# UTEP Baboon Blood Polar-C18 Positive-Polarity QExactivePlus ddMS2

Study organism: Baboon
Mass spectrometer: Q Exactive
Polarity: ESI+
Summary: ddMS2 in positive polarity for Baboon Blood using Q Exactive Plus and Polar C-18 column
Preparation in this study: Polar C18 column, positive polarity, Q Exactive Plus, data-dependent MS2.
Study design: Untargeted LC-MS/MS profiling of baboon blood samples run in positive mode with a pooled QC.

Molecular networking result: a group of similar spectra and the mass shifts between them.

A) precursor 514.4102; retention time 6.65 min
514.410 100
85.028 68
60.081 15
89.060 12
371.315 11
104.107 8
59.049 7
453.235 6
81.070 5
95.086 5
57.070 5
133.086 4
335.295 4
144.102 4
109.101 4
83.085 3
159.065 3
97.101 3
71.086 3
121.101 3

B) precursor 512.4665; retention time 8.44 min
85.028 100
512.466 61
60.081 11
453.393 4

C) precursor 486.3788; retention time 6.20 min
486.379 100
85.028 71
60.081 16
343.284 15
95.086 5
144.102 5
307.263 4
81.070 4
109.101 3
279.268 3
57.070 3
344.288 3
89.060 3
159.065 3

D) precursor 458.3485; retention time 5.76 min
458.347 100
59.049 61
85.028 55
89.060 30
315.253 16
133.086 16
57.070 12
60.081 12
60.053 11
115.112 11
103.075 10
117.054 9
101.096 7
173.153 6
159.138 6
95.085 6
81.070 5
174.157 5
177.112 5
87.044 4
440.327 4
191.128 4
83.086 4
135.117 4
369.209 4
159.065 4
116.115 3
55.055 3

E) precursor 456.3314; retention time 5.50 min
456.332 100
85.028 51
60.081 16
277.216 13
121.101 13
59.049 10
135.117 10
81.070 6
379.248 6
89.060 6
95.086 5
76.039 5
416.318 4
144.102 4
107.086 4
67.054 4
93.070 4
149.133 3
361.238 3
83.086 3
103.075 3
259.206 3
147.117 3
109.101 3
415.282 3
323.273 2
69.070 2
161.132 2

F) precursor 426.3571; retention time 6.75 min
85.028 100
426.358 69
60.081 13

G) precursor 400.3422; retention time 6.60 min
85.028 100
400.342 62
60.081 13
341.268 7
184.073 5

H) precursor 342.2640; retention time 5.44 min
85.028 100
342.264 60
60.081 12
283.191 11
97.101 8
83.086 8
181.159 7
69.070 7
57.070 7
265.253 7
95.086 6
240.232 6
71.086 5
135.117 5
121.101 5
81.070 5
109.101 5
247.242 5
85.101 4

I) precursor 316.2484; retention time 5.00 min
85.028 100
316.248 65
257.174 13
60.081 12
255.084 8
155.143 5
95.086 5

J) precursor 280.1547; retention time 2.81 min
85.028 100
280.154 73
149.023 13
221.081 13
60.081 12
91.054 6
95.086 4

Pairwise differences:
A - D: 56.062 (+C4H8)
A - C: 28.031 (+C2H4)
C - F: 60.022 (+C2H4O2)
C - H: 144.115 (+C8H16O2)
C - E: 30.047 (+C2H6)
B - F: 86.109 (+C6H14)
F - G: 26.015 (+C2H2)
F - I: 110.109 (+C8H14)
F - J: 146.202 (+C10H26)

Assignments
D: [M+H]+ of CAR 18:1;O2, C25H47NO6 (rule-based lipid annotation).
A: Lipid: CAR 22:1;O2 (C29H55NO6, [M+H]+).
C: Level 3: CAR 20:1;O2 | C27H51NO6 | [M+H]+. The places of the oxygens and of any double bond are not determined.
F: The ion is C25H48NO4+. Likely class: Fatty Acyls.
H: [M+H]+ of CAR 12:1, C19H35NO4 (rule-based lipid annotation). Double-bond position and branching are not determined.
E: Level 3: CAR 18:2;O2 | C25H45NO6 | [M+H]+.
B: acylcarnitine; CAR 24:0; C31H61NO4; [M+H]+. The spectrum gives chain length, not branching or attachment site.
G: The ion is C23H46NO4+. Likely class: Fatty Acyls.
I: CAR 10:0, C17H33NO4, [M+H]+ (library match). Class: acylcarnitine.
J: Tentative: Phenylacetyl-carnitine (C15H22NO4, [M]+), C[N+](C)(C)CC(CC(=O)O)OC(=O)Cc1ccccc1, or a close isomer.
